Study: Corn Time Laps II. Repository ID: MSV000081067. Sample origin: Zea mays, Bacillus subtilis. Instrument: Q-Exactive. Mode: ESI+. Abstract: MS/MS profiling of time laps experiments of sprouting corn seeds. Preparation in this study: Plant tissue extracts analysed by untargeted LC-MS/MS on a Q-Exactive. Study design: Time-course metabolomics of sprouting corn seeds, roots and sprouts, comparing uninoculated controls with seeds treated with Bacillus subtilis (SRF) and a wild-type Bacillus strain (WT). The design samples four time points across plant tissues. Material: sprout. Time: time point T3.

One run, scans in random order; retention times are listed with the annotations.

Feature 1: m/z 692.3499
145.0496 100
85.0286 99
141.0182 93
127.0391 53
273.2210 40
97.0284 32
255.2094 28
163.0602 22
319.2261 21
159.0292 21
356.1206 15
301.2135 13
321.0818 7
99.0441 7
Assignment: Likely formula C32H50O15 ([M+NH4]+, ion C32H54NO15+). RT = 172 s.
Annotated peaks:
  356.1206 = C27H16O+•
  321.0818 = C12H17O10+
  319.2261 = C20H31O3+
  273.2210 = C19H29O+
  163.0602 = C6H11O5+
  159.0292 = C6H7O5+
  145.0496 = C6H9O4+
  141.0182 = C6H5O4+
  127.0391 = C6H7O3+
  99.0441 = C5H7O2+
  97.0284 = C5H5O2+
  85.0286 = C4H5O2+

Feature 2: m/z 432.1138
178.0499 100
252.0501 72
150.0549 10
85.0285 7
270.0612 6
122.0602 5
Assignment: Ion formula C17H22NO12+; adduct and structure open. Class: Organooxygen compounds. RT = 55 s.
Annotated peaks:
  270.0612 = C11H12NO7+
  252.0501 = C11H10NO6+
  178.0499 = C9H8NO3+
  150.0549 = C8H8NO2+
  122.0602 = C7H8NO+
  85.0285 = C4H5O2+

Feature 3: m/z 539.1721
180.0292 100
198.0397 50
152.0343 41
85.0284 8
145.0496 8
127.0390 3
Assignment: Likely formula C20H27NO15 ([M+NH4]+, ion C20H31N2O15+). Class: Benzoxazines. RT = 58 s.
Annotated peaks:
  198.0397 = C8H8NO5+
  180.0292 = C8H6NO4+
  152.0343 = C7H6NO3+
  145.0496 = C6H9O4+
  85.0284 = C4H5O2+

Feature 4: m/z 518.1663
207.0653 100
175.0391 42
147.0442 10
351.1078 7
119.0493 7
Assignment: Ion formula C25H28NO11+; adduct and structure open. Class: Organooxygen compounds. RT = 160 s.
Annotated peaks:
  351.1078 = C17H19O8+
  207.0653 = C11H11O4+
  175.0391 = C10H7O3+
  147.0442 = C9H7O2+
  119.0493 = C8H7O+

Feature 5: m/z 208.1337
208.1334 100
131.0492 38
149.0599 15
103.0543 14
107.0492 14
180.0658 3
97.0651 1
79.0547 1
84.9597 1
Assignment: Ion formula C12H18NO2+; adduct and structure open. RT = 42 s.
Annotated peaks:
  208.1334 = precursor
  149.0599 = C9H9O2+
  131.0492 = C9H7O+
  107.0492 = C7H7O+
  103.0543 = C8H7+

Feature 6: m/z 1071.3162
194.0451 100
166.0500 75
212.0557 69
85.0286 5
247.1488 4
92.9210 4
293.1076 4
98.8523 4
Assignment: Likely formula C21H29NO15 ([2M+H]+, ion C42H59N2O30+). Class: Benzoxazines. Another ion of the same compound would help confirm this. RT = 110 s.
Annotated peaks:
  247.1488 = C19H19+
  212.0557 = C9H10NO5+
  194.0451 = C9H8NO4+
  166.0500 = C8H8NO3+
  85.0286 = C4H5O2+

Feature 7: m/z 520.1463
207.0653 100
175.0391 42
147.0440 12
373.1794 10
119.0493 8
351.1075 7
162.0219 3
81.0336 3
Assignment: Ion formula C24H26NO12+; adduct and structure open. RT = 169 s.
Annotated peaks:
  351.1075 = C17H19O8+
  207.0653 = C11H11O4+
  175.0391 = C10H7O3+
  147.0440 = C9H7O2+
  119.0493 = C8H7O+

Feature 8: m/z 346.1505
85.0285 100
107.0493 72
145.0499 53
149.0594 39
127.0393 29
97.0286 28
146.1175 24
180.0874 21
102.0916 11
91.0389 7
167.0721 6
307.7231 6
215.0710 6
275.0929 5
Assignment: Ion formula C15H24NO8+; adduct and structure open. Class: Organooxygen compounds. RT = 88 s.
Annotated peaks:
  215.0710 = C13H11O3+
  180.0874 = C6H14NO5+
  149.0594 = C9H9O2+
  145.0499 = C6H9O4+
  127.0393 = C6H7O3+
  107.0493 = C7H7O+
  97.0286 = C5H5O2+
  91.0389 = C3H7O3+
  85.0285 = C4H5O2+

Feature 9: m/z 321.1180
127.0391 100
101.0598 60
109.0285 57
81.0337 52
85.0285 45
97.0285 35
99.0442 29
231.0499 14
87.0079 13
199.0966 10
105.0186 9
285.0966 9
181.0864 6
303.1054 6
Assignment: Ion formula C13H21O9+; adduct and structure open. RT = 65 s.
Annotated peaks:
  285.0966 = C13H17O7+
  231.0499 = C9H11O7+
  199.0966 = C10H15O4+
  181.0864 = C10H13O3+
  127.0391 = C6H7O3+
  109.0285 = C6H5O2+
  105.0186 = C3H5O4+
  101.0598 = C5H9O2+
  99.0442 = C5H7O2+
  97.0285 = C5H5O2+
  87.0079 = C3H3O3+
  85.0285 = C4H5O2+
  81.0337 = C5H5O+

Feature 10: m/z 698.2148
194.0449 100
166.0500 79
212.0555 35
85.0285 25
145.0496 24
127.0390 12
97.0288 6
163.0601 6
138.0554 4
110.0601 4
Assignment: Ion formula C27H40NO20+; adduct and structure open. Class: Benzoxazines. RT = 112 s.
Annotated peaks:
  212.0555 = C9H10NO5+
  194.0449 = C9H8NO4+
  166.0500 = C8H8NO3+
  163.0601 = C6H11O5+
  145.0496 = C6H9O4+
  127.0390 = C6H7O3+
  97.0288 = C5H5O2+
  85.0285 = C4H5O2+

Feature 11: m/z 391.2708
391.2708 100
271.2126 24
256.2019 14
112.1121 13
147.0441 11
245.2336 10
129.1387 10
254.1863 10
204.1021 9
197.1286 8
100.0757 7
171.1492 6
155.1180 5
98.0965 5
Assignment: Likely formula C21H34N4O3 ([M+H]+, ion C21H35N4O3+). RT = 32 s.
Annotated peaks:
  391.2708 = precursor
  271.2126 = C13H27N4O2+
  256.2019 = C13H26N3O2+
  254.1863 = C13H24N3O2+
  245.2336 = C12H29N4O+
  204.1021 = C12H14NO2+
  197.1286 = C10H17N2O2+
  171.1492 = C9H19N2O+
  155.1180 = C8H15N2O+
  147.0441 = C9H7O2+
  129.1387 = C7H17N2+
  112.1121 = C7H14N+
  100.0757 = C5H10NO+
  98.0965 = C6H12N+

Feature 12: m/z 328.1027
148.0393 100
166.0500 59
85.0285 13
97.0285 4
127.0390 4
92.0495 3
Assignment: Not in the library, but it fragments like 3-[4-[(2S,3R,4S,5S,6R)-3,4,5-trihydroxy-6-(hydroxymethyl)oxan-2-yl]oxyphenyl]prop-2-enoic acid (O=C(O)C=Cc1ccc(OC2OC(CO)C(O)C(O)C2O)cc1) offset by +0.9952 = +N -CH. So [M+H]+ of C14H17NO8. RT = 34 s.
Annotated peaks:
  166.0500 = C8H8NO3+
  148.0393 = C8H6NO2+
  127.0390 = C6H7O3+
  97.0285 = C5H5O2+
  92.0495 = C6H6N+
  85.0285 = C4H5O2+

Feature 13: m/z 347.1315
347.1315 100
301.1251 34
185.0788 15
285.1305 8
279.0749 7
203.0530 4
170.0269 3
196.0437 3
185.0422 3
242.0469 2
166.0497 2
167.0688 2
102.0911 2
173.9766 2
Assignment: Likely formula C13H24O9 ([M+Na]+, ion C13H24NaO9+). RT = 65 s.
Chance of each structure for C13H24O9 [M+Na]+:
  O=C(O)C(O)CCCCCOC1OC(CO)C(O)C(O)C1O (in silico): 0.11
  something else: 0.89
Annotated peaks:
  347.1315 = precursor
  301.1251 = C12H22NaO7+
  285.1305 = C12H22NaO6+
  203.0530 = C6H12NaO6+
  185.0788 = C7H14NaO4+
  185.0422 = C6H10NaO5+
  167.0688 = C7H12NaO3+

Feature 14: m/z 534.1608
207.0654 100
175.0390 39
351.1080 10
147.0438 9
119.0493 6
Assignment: Ion formula C25H28NO12+; adduct and structure open. RT = 154 s.
Annotated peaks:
  351.1080 = C17H19O8+
  207.0654 = C11H11O4+
  175.0390 = C10H7O3+
  147.0438 = C9H7O2+
  119.0493 = C8H7O+

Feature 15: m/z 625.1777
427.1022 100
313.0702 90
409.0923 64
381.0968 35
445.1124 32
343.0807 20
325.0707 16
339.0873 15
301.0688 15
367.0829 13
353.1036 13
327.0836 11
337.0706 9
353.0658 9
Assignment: Ion formula C28H33O16+; adduct and structure open. Class: Flavonoids. RT = 154 s.
Annotated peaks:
  445.1124 = C22H21O10+
  427.1022 = C22H19O9+
  381.0968 = C21H17O7+
  367.0829 = C20H15O7+
  353.1036 = C20H17O6+
  353.0658 = C19H13O7+
  343.0807 = C18H15O7+
  339.0873 = C19H15O6+
  337.0706 = C19H13O6+
  325.0707 = C18H13O6+
  313.0702 = C17H13O6+

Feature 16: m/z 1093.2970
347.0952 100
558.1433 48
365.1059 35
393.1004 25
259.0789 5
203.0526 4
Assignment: Ion formula C42H58N2NaO30+; adduct and structure open. Class: Benzoxazines. RT = 110 s.
Chance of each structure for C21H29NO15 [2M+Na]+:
  COc1ccc2c(c1)OC(OC1OC(COC3OC(CO)C(O)C(O)C3O)C(O)C(O)C1O)C(=O)N2O (in silico): 0.07
  COc1ccc2c(c1)OC(OC1OC(CO)C(OC3OC(CO)C(O)C(O)C3O)C(O)C1O)C(=O)N2O (in silico): 0.07
  something else: 0.86
Annotated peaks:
  347.0952 = C12H20NaO10+
  259.0789 = C9H16NaO7+

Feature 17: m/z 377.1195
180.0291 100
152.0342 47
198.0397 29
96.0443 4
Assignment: Likely formula C14H17NO10 ([M+NH4]+, ion C14H21N2O10+). RT = 57 s.
Chance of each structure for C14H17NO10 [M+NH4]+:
  TRIBOA-glucoside, O=C1C(OC2OC(CO)C(O)C(O)C2O)Oc2cc(O)ccc2N1O: 0.38
  Triglochinin, N#CC(OC1OC(CO)C(O)C(O)C1O)=C(C=CC(=O)O)CC(=O)O: 0.03
  something else: 0.59
Annotated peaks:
  198.0397 = C8H8NO5+
  180.0291 = C8H6NO4+
  152.0342 = C7H6NO3+

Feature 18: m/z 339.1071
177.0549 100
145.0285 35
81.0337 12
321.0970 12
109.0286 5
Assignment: Ion formula C16H19O8+; adduct and structure open. Class: Cinnamic acids and derivatives. RT = 152 s.
Annotated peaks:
  321.0970 = C16H17O7+
  177.0549 = C10H9O3+
  145.0285 = C9H5O2+
  109.0286 = C6H5O2+
  81.0337 = C5H5O+

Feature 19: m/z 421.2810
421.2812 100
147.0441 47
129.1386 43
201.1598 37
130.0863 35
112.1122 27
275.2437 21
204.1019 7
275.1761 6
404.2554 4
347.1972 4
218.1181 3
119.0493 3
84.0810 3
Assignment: Likely formula C22H36N4O4 ([M+H]+, ion C22H37N4O4+). RT = 34 s.
Annotated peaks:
  421.2812 = precursor
  404.2554 = C22H34N3O4+
  347.1972 = C19H27N2O4+
  275.2437 = C13H31N4O2+
  275.1761 = C16H23N2O2+
  218.1181 = C13H16NO2+
  204.1019 = C12H14NO2+
  201.1598 = C10H21N2O2+
  147.0441 = C9H7O2+
  130.0863 = C6H12NO2+
  129.1386 = C7H17N2+
  119.0493 = C8H7O+
  112.1122 = C7H14N+
  84.0810 = C5H10N+

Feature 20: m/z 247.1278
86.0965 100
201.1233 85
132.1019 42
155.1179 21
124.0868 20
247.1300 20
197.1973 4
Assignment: Likely formula C10H18N2O5 ([M+H]+, ion C10H19N2O5+). RT = 48 s.
Chance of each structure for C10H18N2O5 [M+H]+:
  beta-Aspartylleucine, CC(C)CC(NC(=O)CC(N)C(=O)O)C(=O)O: 0.43
  Asp-Ile, CCC(C)C(NC(=O)C(N)CC(=O)O)C(=O)O: 0.03
  something else: 0.54
Annotated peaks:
  247.1300 = precursor
  201.1233 = C9H17N2O3+
  155.1179 = C8H15N2O+
  132.1019 = C6H14NO2+
  86.0965 = C5H12N+

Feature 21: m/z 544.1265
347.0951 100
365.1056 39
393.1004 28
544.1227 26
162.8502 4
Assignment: Likely formula C20H27NO15 ([M+Na]+, ion C20H27NNaO15+). Another ion of the same compound would help confirm this. RT = 58 s.
Annotated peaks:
  544.1227 = precursor
  393.1004 = C13H22NaO12+
  365.1056 = C12H22NaO11+
  347.0951 = C12H20NaO10+

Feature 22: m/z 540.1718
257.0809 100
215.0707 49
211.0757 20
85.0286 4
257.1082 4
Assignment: Likely formula C24H26O13 ([M+NH4]+, ion C24H30NO13+). RT = 165 s.
Annotated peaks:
  257.0809 = C15H13O4+
  215.0707 = C13H11O3+
  211.0757 = C14H11O2+

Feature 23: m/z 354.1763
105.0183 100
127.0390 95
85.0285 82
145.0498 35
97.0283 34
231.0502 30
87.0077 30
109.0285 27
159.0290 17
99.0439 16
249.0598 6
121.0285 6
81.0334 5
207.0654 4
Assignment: Likely formula C14H24O9 ([M+NH4]+, ion C14H28NO9+). Class: Fatty Acyls. RT = 152 s.
Chance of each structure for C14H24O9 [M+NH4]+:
  CC(C)CCOC1OC(COC(=O)CC(=O)O)C(O)C(O)C1O (in silico): 0.07
  CCCCCOC1OC(COC(=O)CC(=O)O)C(O)C(O)C1O (in silico): 0.05
  something else: 0.88
Annotated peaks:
  159.0290 = C6H7O5+
  145.0498 = C6H9O4+
  127.0390 = C6H7O3+
  121.0285 = C7H5O2+
  109.0285 = C6H5O2+
  105.0183 = C3H5O4+
  99.0439 = C5H7O2+
  97.0283 = C5H5O2+
  87.0077 = C3H3O3+
  85.0285 = C4H5O2+
  81.0334 = C5H5O+

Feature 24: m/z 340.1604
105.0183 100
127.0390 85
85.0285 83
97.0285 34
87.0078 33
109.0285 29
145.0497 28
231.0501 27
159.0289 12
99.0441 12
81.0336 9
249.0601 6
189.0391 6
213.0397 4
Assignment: Likely formula C13H22O9 ([M+NH4]+, ion C13H26NO9+). RT = 114 s.
Chance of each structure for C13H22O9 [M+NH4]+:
  CCCCOC1OC(COC(=O)CC(=O)O)C(O)C(O)C1O (in silico): 0.11
  CC(C)COC1OC(COC(=O)CC(=O)O)C(O)C(O)C1O (in silico): 0.03
  something else: 0.86
Annotated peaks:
  159.0289 = C6H7O5+
  145.0497 = C6H9O4+
  127.0390 = C6H7O3+
  109.0285 = C6H5O2+
  105.0183 = C3H5O4+
  99.0441 = C5H7O2+
  97.0285 = C5H5O2+
  87.0078 = C3H3O3+
  85.0285 = C4H5O2+
  81.0336 = C5H5O+

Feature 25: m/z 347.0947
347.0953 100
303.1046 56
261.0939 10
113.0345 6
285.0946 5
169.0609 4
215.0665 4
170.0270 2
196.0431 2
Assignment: Likely formula C12H20O10 ([M+Na]+, ion C12H20NaO10+). RT = 32 s.
Annotated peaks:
  347.0953 = precursor
  303.1046 = C11H20NaO8+
  285.0946 = C11H18NaO7+
  261.0939 = C9H18NaO7+

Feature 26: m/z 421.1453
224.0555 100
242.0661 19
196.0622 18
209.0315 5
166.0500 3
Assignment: Likely formula C16H21NO11 ([M+NH4]+, ion C16H25N2O11+). RT = 107 s.
Chance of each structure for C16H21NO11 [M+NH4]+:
  COc1ccc2c(c1OC)OC(OC1OC(CO)C(O)C(O)C1O)C(=O)N2O: 0.30
  something else: 0.70
Annotated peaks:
  242.0661 = C10H12NO6+
  224.0555 = C10H10NO5+

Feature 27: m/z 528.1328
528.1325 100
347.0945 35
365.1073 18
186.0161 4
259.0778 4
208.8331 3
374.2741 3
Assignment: Likely formula C20H27NO14 ([M+Na]+, ion C20H27NNaO14+). RT = 94 s.
Chance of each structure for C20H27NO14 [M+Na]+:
  DIBOA + O-Hex-Hex, O=C1C(OC2OC(CO)C(OC3OC(CO)C(O)C(O)C3O)C(O)C2O)Oc2ccccc2N1O: 0.23
  O=C1C(OC2OC(COC3OC(CO)C(O)C(O)C3O)C(O)C(O)C2O)Oc2ccccc2N1O (in silico): 0.14
  something else: 0.63
Annotated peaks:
  528.1325 = precursor
  365.1073 = C14H21O11+
  347.0945 = C12H20NaO10+
  186.0161 = C8H5NNaO3+
